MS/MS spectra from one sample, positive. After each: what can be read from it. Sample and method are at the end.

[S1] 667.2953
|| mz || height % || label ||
|| 140.070 || 16 || C7H10NO2+ ||
|| 164.070 || 22 || C9H10NO2+ ||
|| 166.086 || 19 || C9H12NO2+ ||
|| 263.118 || 23 || C17H15N2O+ ||
|| 265.132 || 32 || C17H17N2O+ ||
|| 279.112 || 55 || C17H15N2O2+ ||
|| 297.122 || 27 || C17H17N2O3+ ||
|| 309.122 || 59 || C18H17N2O3+ ||
|| 310.130 || 21 || C18H18N2O3+• ||
|| 311.138 || 26 || C18H19N2O3+ ||
|| 337.117 || 100 || C19H17N2O4+ ||
|| 338.125 || 27 || C19H18N2O4+• ||
|| 339.133 || 23 || C19H19N2O4+ ||
|| 369.142 || 32 || C20H21N2O5+ ||
|| 452.217 || 33 || C25H30N3O5+ ||
|| 478.195 || 35 || C26H28N3O6+ ||
|| 510.222 || 77 || C27H32N3O7+ ||
|| 635.269 || 62 || C33H39N4O9+ ||
-> C34H43N4O10+; most likely C34H42N4O10 as [M+H]+. No structure assigned. Observed at 4.2 min.
Candidates for C34H42N4O10 [M+H]+, with the chance of each: COC(=O)C1C(=O)C2=C(C)C(CC3NC(=O)C(C)=C3CCO)=NC2C1c1[nH]c(CC2NC(=O)C(C(O)CO)=C2C)c(C)c1CCC(=O)O (15%); none of these (85%)

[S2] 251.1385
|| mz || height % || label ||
|| 67.054 || 12 || C5H7+ ||
|| 80.049 || 18 || C5H6N+ ||
|| 82.065 || 5 || C5H8N+ ||
|| 84.081 || 65 || C5H10N+ ||
|| 86.096 || 8 || C5H12N+ ||
|| 94.065 || 30 || C6H8N+ ||
|| 95.049 || 5 || C6H7O+ ||
|| 120.080 || 12 || C8H10N+ ||
|| 126.091 || 6 || C7H12NO+ ||
|| 130.086 || 12 || C6H12NO2+ ||
|| 133.088 || 5 ||  ||
|| 134.096 || 19 || C9H12N+ ||
|| 146.096 || 21 || C10H12N+ ||
|| 148.112 || 51 || C10H14N+ ||
|| 161.059 || 5 || C10H9O2+ ||
|| 164.106 || 5 || C10H14NO+ ||
|| 192.101 || 30 || C11H14NO2+ ||
|| 251.138 || 100 || precursor ||
-> Ion formula C13H19N2O3+; adduct and structure open. Observed at 4.2 min.

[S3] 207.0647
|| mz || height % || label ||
|| 58.065 || 13 ||  ||
|| 65.039 || 7 || C5H5+ ||
|| 91.054 || 89 || C7H7+ ||
|| 105.070 || 4 ||  ||
|| 119.049 || 83 || C8H7O+ ||
|| 132.020 || 8 ||  ||
|| 135.044 || 4 ||  ||
|| 146.036 || 4 ||  ||
|| 147.044 || 74 || C9H7O2+ ||
|| 147.080 || 5 ||  ||
|| 149.023 || 6 || C8H5O3+ ||
|| 157.039 || 9 ||  ||
|| 164.046 || 4 ||  ||
|| 174.031 || 5 ||  ||
|| 175.038 || 100 || C10H7O3+ ||
|| 179.070 || 7 || C10H11O3+ ||
|| 192.041 || 5 ||  ||
|| 207.064 || 48 || precursor ||
-> Ion formula C11H11O4+; adduct and structure open. Likely class: Cinnamic acids and derivatives. Observed at 4.3 min.

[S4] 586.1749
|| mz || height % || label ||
|| 65.039 || 4 ||  ||
|| 67.054 || 2 ||  ||
|| 70.065 || 5 ||  ||
|| 84.081 || 4 ||  ||
|| 85.028 || 2 ||  ||
|| 86.096 || 6 ||  ||
|| 93.033 || 2 ||  ||
|| 97.065 || 1 ||  ||
|| 110.036 || 3 ||  ||
|| 120.080 || 2 ||  ||
|| 137.059 || 10 || C8H9O2+ ||
|| 138.031 || 2 ||  ||
|| 142.025 || 1 ||  ||
|| 153.054 || 4 ||  ||
|| 166.050 || 1 ||  ||
|| 171.064 || 5 || C8H11O4+ ||
|| 179.070 || 18 || C10H11O3+ ||
|| 181.049 || 100 || C9H9O4+ ||
-> C25H32NO15+; most likely C25H28O15 as [M+NH4]+. No structure assigned. Observed at 4.4 min.

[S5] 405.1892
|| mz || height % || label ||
|| 78.046 || 3 ||  ||
|| 79.054 || 4 ||  ||
|| 84.081 || 5 ||  ||
|| 103.054 || 4 || C8H7+ ||
|| 105.070 || 5 || C8H9+ ||
|| 107.049 || 8 || C7H7O+ ||
|| 123.044 || 6 || C7H7O2+ ||
|| 131.049 || 7 || C9H7O+ ||
|| 133.065 || 4 || C9H9O+ ||
|| 137.060 || 4 ||  ||
|| 151.075 || 4 ||  ||
|| 161.059 || 10 || C10H9O2+ ||
|| 163.075 || 15 || C10H11O2+ ||
|| 167.070 || 100 || C9H11O3+ ||
|| 179.069 || 4 ||  ||
|| 181.086 || 4 ||  ||
|| 193.086 || 19 || C11H13O3+ ||
|| 355.152 || 6 || C21H23O5+ ||
-> Ion formula C22H29O7+; adduct and structure open. Observed at 4.4 min.

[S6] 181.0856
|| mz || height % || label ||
|| 53.039 || 3 || C4H5+ ||
|| 65.038 || 6 || C5H5+ ||
|| 91.054 || 35 || C7H7+ ||
|| 93.070 || 26 || C7H9+ ||
|| 95.049 || 10 || C6H7O+ ||
|| 103.054 || 18 || C8H7+ ||
|| 105.045 || 5 ||  ||
|| 119.049 || 4 || C8H7O+ ||
|| 120.057 || 5 || C8H8O+• ||
|| 121.064 || 36 || C8H9O+ ||
|| 121.101 || 3 ||  ||
|| 125.059 || 3 || C7H9O2+ ||
|| 137.059 || 3 || C8H9O2+ ||
|| 148.051 || 3 ||  ||
|| 149.059 || 14 || C9H9O2+ ||
|| 151.038 || 4 || C8H7O3+ ||
|| 166.062 || 20 || C9H10O3+• ||
|| 181.085 || 100 || precursor ||
-> Ion formula C10H13O3+; adduct and structure open. Observed at 4.4 min.

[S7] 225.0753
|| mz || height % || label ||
|| 79.054 || 7 || C6H7+ ||
|| 81.070 || 4 || C6H9+ ||
|| 91.054 || 21 || C7H7+ ||
|| 93.070 || 15 || C7H9+ ||
|| 94.028 || 7 ||  ||
|| 95.049 || 8 || C6H7O+ ||
|| 108.057 || 7 ||  ||
|| 109.064 || 8 || C7H9O+ ||
|| 119.049 || 11 || C8H7O+ ||
|| 121.064 || 7 || C8H9O+ ||
|| 136.052 || 12 || C8H8O2+• ||
|| 137.059 || 29 || C8H9O2+ ||
|| 147.044 || 10 || C9H7O2+ ||
|| 151.075 || 30 || C9H11O2+ ||
|| 165.054 || 19 || C9H9O3+ ||
|| 179.070 || 100 || C10H11O3+ ||
|| 197.080 || 7 || C10H13O4+ ||
|| 225.075 || 31 || precursor ||
-> C11H13O5+; most likely C11H12O5 as [M+H]+. No structure assigned. Observed at 4.4 min.

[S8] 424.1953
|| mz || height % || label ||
|| 70.065 || 4 ||  ||
|| 84.080 || 8 ||  ||
|| 105.070 || 15 || C8H9+ ||
|| 121.064 || 5 || C8H9O+ ||
|| 133.064 || 13 || C9H9O+ ||
|| 135.080 || 4 ||  ||
|| 137.059 || 6 || C8H9O2+ ||
|| 161.059 || 13 || C10H9O2+ ||
|| 163.075 || 12 || C10H11O2+ ||
|| 167.070 || 43 || C9H11O3+ ||
|| 175.075 || 100 || C11H11O2+ ||
|| 191.070 || 9 || C11H11O3+ ||
|| 193.085 || 73 || C11H13O3+ ||
|| 209.079 || 21 || C11H13O4+ ||
|| 217.085 || 7 || C13H13O3+ ||
|| 235.096 || 58 || C13H15O4+ ||
|| 353.138 || 4 || C21H21O5+ ||
|| 371.147 || 26 || C21H23O6+ ||
-> C21H30NO8+; most likely C21H26O8 as [M+NH4]+. No structure assigned. Observed at 4.5 min.

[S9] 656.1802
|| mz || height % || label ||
|| 65.039 || 2 ||  ||
|| 70.065 || 4 ||  ||
|| 84.081 || 3 ||  ||
|| 86.096 || 4 ||  ||
|| 91.054 || 19 || C7H7+ ||
|| 116.070 || 2 ||  ||
|| 119.049 || 29 || C8H7O+ ||
|| 120.081 || 1 ||  ||
|| 136.052 || 1 ||  ||
|| 147.044 || 28 || C9H7O2+ ||
|| 157.039 || 2 ||  ||
|| 175.038 || 48 || C10H7O3+ ||
|| 179.070 || 4 ||  ||
|| 181.049 || 11 || C9H9O4+ ||
|| 207.065 || 100 || C11H11O4+ ||
|| 293.894 || 1 ||  ||
|| 471.993 || 1 ||  ||
|| 574.653 || 1 ||  ||
-> Ion formula C28H34NO17+; adduct and structure open. Likely class: Organooxygen compounds. Observed at 4.5 min.

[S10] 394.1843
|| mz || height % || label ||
|| 79.054 || 2 ||  ||
|| 84.080 || 8 ||  ||
|| 86.096 || 3 ||  ||
|| 103.054 || 6 || C8H7+ ||
|| 121.064 || 3 ||  ||
|| 129.070 || 2 ||  ||
|| 131.049 || 14 || C9H7O+ ||
|| 135.080 || 3 ||  ||
|| 137.059 || 46 || C8H9O2+ ||
|| 157.065 || 4 ||  ||
|| 163.075 || 42 || C10H11O2+ ||
|| 175.075 || 100 || C11H11O2+ ||
|| 191.070 || 5 || C11H11O3+ ||
|| 205.085 || 6 || C12H13O3+ ||
|| 209.081 || 11 || C11H13O4+ ||
|| 217.084 || 4 ||  ||
|| 235.096 || 61 || C13H15O4+ ||
|| 341.137 || 10 || C20H21O5+ ||
-> C20H28NO7+; most likely C20H24O7 as [M+NH4]+. No structure assigned. Observed at 4.5 min.

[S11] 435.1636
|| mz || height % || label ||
|| 79.054 || 15 || C6H7+ ||
|| 84.081 || 12 ||  ||
|| 107.049 || 38 || C7H7O+ ||
|| 145.064 || 14 || C10H9O+ ||
|| 161.059 || 9 || C10H9O2+ ||
|| 167.070 || 100 || C9H11O3+ ||
|| 179.070 || 10 || C10H11O3+ ||
|| 181.049 || 91 || C9H9O4+ ||
|| 201.055 || 11 || C12H9O3+ ||
|| 205.085 || 11 || C12H13O3+ ||
|| 219.064 || 9 || C12H11O4+ ||
|| 221.079 || 12 || C12H13O4+ ||
|| 225.075 || 10 || C11H13O5+ ||
|| 233.080 || 61 || C13H13O4+ ||
|| 235.095 || 11 || C13H15O4+ ||
|| 251.090 || 11 || C13H15O5+ ||
|| 263.091 || 13 || C14H15O5+ ||
|| 417.153 || 71 || C22H25O8+ ||
-> Formula only (level 4): C22H26O9, [M+H]+. Observed at 4.5 min.

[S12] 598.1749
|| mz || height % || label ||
|| 65.039 || 2 ||  ||
|| 67.054 || 2 ||  ||
|| 70.065 || 2 ||  ||
|| 84.081 || 2 ||  ||
|| 86.096 || 2 ||  ||
|| 137.059 || 15 || C8H9O2+ ||
|| 141.054 || 2 ||  ||
|| 151.039 || 100 || C8H7O3+ ||
|| 179.070 || 33 || C10H11O3+ ||
-> Best ion formula, uncertain: C26H32NO15+. Observed at 4.5 min.

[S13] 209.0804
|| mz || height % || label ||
|| 65.038 || 14 || C5H5+ ||
|| 79.054 || 14 || C6H7+ ||
|| 91.054 || 46 || C7H7+ ||
|| 93.033 || 31 || C6H5O+ ||
|| 93.070 || 26 || C7H9+ ||
|| 95.049 || 25 || C6H7O+ ||
|| 103.054 || 15 || C8H7+ ||
|| 106.041 || 87 || C7H6O+• ||
|| 121.064 || 76 || C8H9O+ ||
|| 125.059 || 23 || C7H9O2+ ||
|| 134.036 || 17 || C8H6O2+• ||
|| 137.060 || 13 || C8H9O2+ ||
|| 149.059 || 100 || C9H9O2+ ||
|| 153.090 || 23 || C9H13O2+ ||
|| 163.111 || 14 ||  ||
|| 177.054 || 32 || C10H9O3+ ||
|| 181.085 || 25 || C10H13O3+ ||
|| 209.080 || 28 || precursor ||
-> Ion formula C11H13O4+; adduct and structure open. Observed at 4.6 min.

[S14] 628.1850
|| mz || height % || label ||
|| 65.039 || 5 || C5H5+ ||
|| 67.054 || 2 ||  ||
|| 70.065 || 2 ||  ||
|| 82.041 || 2 ||  ||
|| 84.080 || 1 ||  ||
|| 85.028 || 3 ||  ||
|| 86.096 || 1 ||  ||
|| 93.033 || 1 ||  ||
|| 97.065 || 1 ||  ||
|| 110.036 || 2 ||  ||
|| 125.059 || 2 ||  ||
|| 137.059 || 12 || C8H9O2+ ||
|| 138.031 || 1 ||  ||
|| 142.025 || 2 ||  ||
|| 153.054 || 3 ||  ||
|| 171.065 || 4 || C8H11O4+ ||
|| 179.070 || 24 || C10H11O3+ ||
|| 181.049 || 100 || C9H9O4+ ||
-> Ion formula C27H34NO16+; adduct and structure open. Observed at 4.6 min.

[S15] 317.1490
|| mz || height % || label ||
|| 84.080 || 5 || C5H10N+ ||
|| 93.069 || 5 || C7H9+ ||
|| 106.065 || 15 || C7H8N+ ||
|| 107.073 || 4 ||  ||
|| 120.081 || 4 || C8H10N+ ||
|| 132.081 || 8 || C9H10N+ ||
|| 134.060 || 15 || C8H8NO+ ||
|| 135.068 || 6 ||  ||
|| 136.075 || 5 || C8H10NO+ ||
|| 148.075 || 100 || C9H10NO+ ||
|| 166.086 || 71 || C9H12NO2+ ||
|| 176.071 || 6 || C10H10NO2+ ||
|| 194.081 || 47 || C10H12NO3+ ||
|| 229.134 || 5 || C14H17N2O+ ||
|| 257.127 || 4 || C15H17N2O2+ ||
|| 271.143 || 24 || C16H19N2O2+ ||
|| 299.138 || 20 || C17H19N2O3+ ||
|| 317.148 || 4 || precursor ||
-> C17H21N2O4+; most likely C17H20N2O4 as [M+H]+. No structure assigned. Observed at 4.6 min.
Candidates for C17H20N2O4 [M+H]+, with the chance of each: Cc1c(C=O)[nH]c(Cc2[nH]c(C=O)c(C)c2CCC(=O)O)c1C (in silico) (13%); Cc1c(C=O)[nH]c(Cc2[nH]c(C=O)c(CCC(=O)O)c2C)c1C (in silico) (3%); none of these (84%)

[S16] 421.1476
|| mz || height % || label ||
|| 79.054 || 3 ||  ||
|| 84.081 || 8 ||  ||
|| 91.054 || 8 || C7H7+ ||
|| 107.049 || 4 ||  ||
|| 109.064 || 3 ||  ||
|| 119.049 || 5 || C8H7O+ ||
|| 136.051 || 5 ||  ||
|| 137.059 || 22 || C8H9O2+ ||
|| 147.044 || 4 || C9H7O2+ ||
|| 149.059 || 3 ||  ||
|| 151.039 || 24 || C8H7O3+ ||
|| 151.075 || 15 || C9H11O2+ ||
|| 165.054 || 10 || C9H9O3+ ||
|| 167.070 || 4 || C9H11O3+ ||
|| 179.070 || 68 || C10H11O3+ ||
|| 195.065 || 4 ||  ||
|| 197.080 || 4 ||  ||
|| 225.075 || 100 || C11H13O5+ ||
-> Ion formula C21H25O9+; adduct and structure open. Observed at 4.6 min.

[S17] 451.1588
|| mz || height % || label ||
|| 70.065 || 3 ||  ||
|| 84.081 || 5 ||  ||
|| 91.054 || 8 || C7H7+ ||
|| 109.064 || 4 ||  ||
|| 110.071 || 7 ||  ||
|| 119.049 || 4 || C8H7O+ ||
|| 123.044 || 3 ||  ||
|| 136.052 || 4 ||  ||
|| 137.060 || 19 || C8H9O2+ ||
|| 147.044 || 4 || C9H7O2+ ||
|| 151.075 || 16 || C9H11O2+ ||
|| 165.054 || 13 || C9H9O3+ ||
|| 179.070 || 61 || C10H11O3+ ||
|| 181.049 || 20 || C9H9O4+ ||
|| 197.080 || 4 || C10H13O4+ ||
|| 208.073 || 5 ||  ||
|| 225.075 || 100 || C11H13O5+ ||
|| 226.083 || 4 ||  ||
-> Ion formula C22H27O10+; adduct and structure open. Observed at 4.6 min.

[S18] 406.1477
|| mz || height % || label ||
|| 84.080 || 6 ||  ||
|| 91.054 || 10 || C7H7+ ||
|| 93.070 || 9 || C7H9+ ||
|| 107.049 || 11 || C7H7O+ ||
|| 121.064 || 15 || C8H9O+ ||
|| 135.044 || 7 || C8H7O2+ ||
|| 137.060 || 8 || C8H9O2+ ||
|| 149.059 || 50 || C9H9O2+ ||
|| 150.067 || 9 ||  ||
|| 161.059 || 39 || C10H9O2+ ||
|| 181.049 || 22 || C9H9O4+ ||
|| 195.064 || 32 || C10H11O4+ ||
|| 203.070 || 33 || C12H11O3+ ||
|| 221.081 || 8 || C12H13O4+ ||
|| 283.095 || 6 || C17H15O4+ ||
|| 311.090 || 32 || C18H15O5+ ||
|| 328.093 || 6 ||  ||
|| 371.111 || 100 || C20H19O7+ ||
-> C20H24NO8+; most likely C20H20O8 as [M+NH4]+. No structure assigned. Observed at 4.7 min.

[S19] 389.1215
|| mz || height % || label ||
|| 91.054 || 13 || C7H7+ ||
|| 93.070 || 12 || C7H9+ ||
|| 107.049 || 17 || C7H7O+ ||
|| 121.065 || 20 || C8H9O+ ||
|| 133.028 || 9 || C8H5O2+ ||
|| 135.044 || 8 || C8H7O2+ ||
|| 137.059 || 13 || C8H9O2+ ||
|| 149.059 || 54 || C9H9O2+ ||
|| 150.067 || 7 ||  ||
|| 161.059 || 51 || C10H9O2+ ||
|| 181.049 || 30 || C9H9O4+ ||
|| 195.064 || 33 || C10H11O4+ ||
|| 203.070 || 31 || C12H11O3+ ||
|| 283.094 || 9 ||  ||
|| 310.083 || 7 ||  ||
|| 311.090 || 42 || C18H15O5+ ||
|| 328.093 || 7 ||  ||
|| 371.111 || 100 || C20H19O7+ ||
-> C20H21O8+; most likely C20H20O8 as [M+H]+. No structure assigned. Observed at 4.7 min.

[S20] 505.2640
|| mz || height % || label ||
|| 69.070 || 3 ||  ||
|| 70.065 || 10 || C4H8N+ ||
|| 81.070 || 2 ||  ||
|| 84.081 || 4 || C5H10N+ ||
|| 86.096 || 47 || C5H12N+ ||
|| 91.054 || 3 ||  ||
|| 93.070 || 2 ||  ||
|| 107.085 || 2 ||  ||
|| 116.070 || 20 || C5H10NO2+ ||
|| 120.080 || 100 || C8H10N+ ||
|| 181.049 || 2 ||  ||
|| 215.138 || 3 ||  ||
|| 243.134 || 11 || C11H19N2O4+ ||
|| 263.139 || 7 || C14H19N2O3+ ||
|| 362.206 || 2 ||  ||
|| 390.203 || 2 ||  ||
|| 477.268 || 3 ||  ||
|| 505.260 || 2 || precursor ||
-> C25H37N4O7+; most likely C25H36N4O7 as [M+H]+. No structure assigned. Likely class: Carboxylic acids and derivatives. Observed at 4.8 min.

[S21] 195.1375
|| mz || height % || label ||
|| 57.070 || 21 || C4H9+ ||
|| 67.054 || 13 || C5H7+ ||
|| 69.070 || 17 || C5H9+ ||
|| 79.054 || 100 || C6H7+ ||
|| 81.070 || 23 || C6H9+ ||
|| 83.049 || 27 || C5H7O+ ||
|| 89.059 || 33 ||  ||
|| 91.054 || 15 || C7H7+ ||
|| 93.070 || 81 || C7H9+ ||
|| 95.085 || 11 || C7H11+ ||
|| 97.065 || 15 || C6H9O+ ||
|| 107.049 || 13 || C7H7O+ ||
|| 107.085 || 32 || C8H11+ ||
|| 125.060 || 22 || C7H9O2+ ||
|| 135.116 || 96 || C10H15+ ||
|| 139.075 || 13 || C8H11O2+ ||
|| 149.132 || 15 || C11H17+ ||
|| 177.127 || 14 || C12H17O+ ||
-> Ion formula C12H19O2+; adduct and structure open. Observed at 4.8 min.

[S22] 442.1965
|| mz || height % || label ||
|| 69.070 || 5 || C5H9+ ||
|| 84.081 || 45 || C5H10N+ ||
|| 85.028 || 9 || C4H5O2+ ||
|| 86.096 || 26 || C5H12N+ ||
|| 91.054 || 5 || C7H7+ ||
|| 126.091 || 6 || C7H12NO+ ||
|| 132.077 || 7 || C4H10N3O2+ ||
|| 148.112 || 100 || C10H14N+ ||
|| 182.096 || 17 || C13H12N+ ||
|| 225.101 || 7 || C14H13N2O+ ||
|| 235.143 || 24 || C13H19N2O2+ ||
|| 293.163 || 6 || C19H21N2O+ ||
|| 310.190 || 9 || C19H24N3O+ ||
|| 336.169 || 7 || C20H22N3O2+ ||
|| 352.200 || 29 || C21H26N3O2+ ||
|| 356.195 || 4 || C20H26N3O3+ ||
|| 398.205 || 16 || C22H28N3O4+ ||
|| 424.184 || 12 || C23H26N3O5+ ||
-> Formula only (level 4): C23H27N3O6, [M+H]+. Observed at 4.9 min.

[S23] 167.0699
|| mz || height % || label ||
|| 67.054 || 3 || C5H7+ ||
|| 78.046 || 17 || C6H6+• ||
|| 79.054 || 5 || C6H7+ ||
|| 83.049 || 4 || C5H7O+ ||
|| 84.959 || 8 ||  ||
|| 95.049 || 2 || C6H7O+ ||
|| 106.041 || 5 || C7H6O+• ||
|| 107.049 || 6 || C7H7O+ ||
|| 107.085 || 5 ||  ||
|| 121.101 || 4 ||  ||
|| 122.036 || 2 ||  ||
|| 123.044 || 23 || C7H7O2+ ||
|| 124.052 || 5 || C7H8O2+• ||
|| 137.009 || 2 ||  ||
|| 149.096 || 3 ||  ||
|| 151.038 || 4 || C8H7O3+ ||
|| 152.047 || 7 || C8H8O3+• ||
|| 167.070 || 100 || precursor ||
-> Ion formula C9H11O3+; adduct and structure open. Observed at 4.9 min.

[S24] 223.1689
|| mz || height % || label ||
|| 55.054 || 26 || C4H7+ ||
|| 67.054 || 38 || C5H7+ ||
|| 69.070 || 33 || C5H9+ ||
|| 79.054 || 20 || C6H7+ ||
|| 81.070 || 32 || C6H9+ ||
|| 83.085 || 13 || C6H11+ ||
|| 93.070 || 61 || C7H9+ ||
|| 95.085 || 86 || C7H11+ ||
|| 105.069 || 12 || C8H9+ ||
|| 107.085 || 95 || C8H11+ ||
|| 109.101 || 62 || C8H13+ ||
|| 121.101 || 58 || C9H13+ ||
|| 135.116 || 13 || C10H15+ ||
|| 147.116 || 16 || C11H15+ ||
|| 149.132 || 100 || C11H17+ ||
|| 177.164 || 19 || C13H21+ ||
|| 205.158 || 29 || C14H21O+ ||
|| 223.168 || 49 || precursor ||
-> Ion formula C14H23O2+; adduct and structure open. Observed at 5.0 min.

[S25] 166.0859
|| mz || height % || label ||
|| 61.961 || 4 ||  ||
|| 106.065 || 52 || C7H8N+ ||
|| 107.073 || 16 || C7H9N+• ||
|| 120.080 || 23 || C8H10N+ ||
|| 148.075 || 7 || C9H10NO+ ||
|| 166.086 || 100 || precursor ||
-> C9H12NO2+; most likely C9H11NO2 as [M+H]+. No structure assigned. Observed at 5.0 min.
Candidates for C9H11NO2 [M+H]+, with the chance of each: 3-(3-aminophenyl)propanoic acid, Nc1cccc(CCC(=O)O)c1 (41%); 3-(4-Aminophenyl)propionic acid, Nc1ccc(CCC(=O)O)cc1 (4%); none of these (55%)

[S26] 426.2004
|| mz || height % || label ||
|| 67.054 || 5 || C5H7+ ||
|| 69.070 || 5 || C5H9+ ||
|| 70.065 || 4 || C4H8N+ ||
|| 84.080 || 100 || C5H10N+ ||
|| 85.028 || 4 || C4H5O2+ ||
|| 86.096 || 30 || C5H12N+ ||
|| 91.054 || 5 || C7H7+ ||
|| 114.066 || 6 || C4H8N3O+ ||
|| 119.085 || 4 || C9H11+ ||
|| 126.091 || 8 || C7H12NO+ ||
|| 182.095 || 13 || C13H12N+ ||
|| 210.090 || 16 || C14H12NO+ ||
|| 293.164 || 7 || C19H21N2O+ ||
|| 338.185 || 29 || C20H24N3O2+ ||
|| 352.201 || 10 || C21H26N3O2+ ||
|| 380.195 || 29 || C22H26N3O3+ ||
|| 384.189 || 9 ||  ||
|| 426.198 || 9 || precursor ||
-> Ion formula C23H28N3O5+; adduct and structure open. Observed at 5.1 min.

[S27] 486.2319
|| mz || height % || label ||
|| 81.070 || 8 || C6H9+ ||
|| 85.028 || 10 || C4H5O2+ ||
|| 95.012 || 11 || C5H3O2+ ||
|| 113.023 || 6 || C5H5O3+ ||
|| 137.059 || 51 || C8H9O2+ ||
|| 141.018 || 21 || C6H5O4+ ||
|| 149.059 || 7 || C9H9O2+ ||
|| 161.059 || 12 || C10H9O2+ ||
|| 163.075 || 21 || C10H11O2+ ||
|| 177.090 || 100 || C11H13O2+ ||
|| 189.090 || 11 || C12H13O2+ ||
|| 191.106 || 7 || C12H15O2+ ||
|| 203.070 || 6 || C12H11O3+ ||
|| 247.168 || 9 || C16H23O2+ ||
|| 257.153 || 17 || C17H21O2+ ||
|| 275.163 || 90 || C17H23O3+ ||
|| 277.070 || 6 ||  ||
|| 293.174 || 27 || C17H25O4+ ||
-> C23H36NO10+; most likely C23H32O10 as [M+NH4]+. No structure assigned. Observed at 5.2 min.

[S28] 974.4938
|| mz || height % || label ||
|| 69.033 || 17 || C4H5O+ ||
|| 70.065 || 39 ||  ||
|| 71.049 || 61 || C4H7O+ ||
|| 83.049 || 15 || C5H7O+ ||
|| 84.080 || 19 ||  ||
|| 85.028 || 100 || C4H5O2+ ||
|| 86.096 || 21 ||  ||
|| 95.085 || 16 || C7H11+ ||
|| 97.028 || 22 || C5H5O2+ ||
|| 111.044 || 21 || C6H7O2+ ||
|| 115.039 || 15 || C5H7O3+ ||
|| 119.085 || 15 || C9H11+ ||
|| 129.054 || 22 || C6H9O3+ ||
|| 187.147 || 23 || C14H19+ ||
|| 189.163 || 14 || C14H21+ ||
|| 203.178 || 19 || C15H23+ ||
|| 439.319 || 19 || C29H43O3+ ||
|| 457.329 || 68 || C29H45O4+ ||
-> Ion formula C47H76NO20+; adduct and structure open. Likely class: Prenol lipids. Observed at 5.2 min.

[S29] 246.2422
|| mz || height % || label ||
|| 57.070 || 7 || C4H9+ ||
|| 70.065 || 11 ||  ||
|| 71.085 || 2 || C5H11+ ||
|| 85.101 || 1 || C6H13+ ||
|| 88.075 || 16 ||  ||
|| 97.076 || 1 ||  ||
|| 102.091 || 4 ||  ||
|| 106.086 || 8 ||  ||
|| 202.215 || 1 || C12H28NO+ ||
|| 228.231 || 6 || C14H30NO+ ||
|| 246.242 || 100 || precursor ||
-> Ion formula C14H32NO2+; adduct and structure open. Observed at 5.3 min.

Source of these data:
Sample origin: Mus musculus
Acquired on: Q Exactive
Method: Q Exactive
Material: feces
Strain: C57BL/6J
Title: Hyperglycemic Gut Antibiotic Resilience
Tags: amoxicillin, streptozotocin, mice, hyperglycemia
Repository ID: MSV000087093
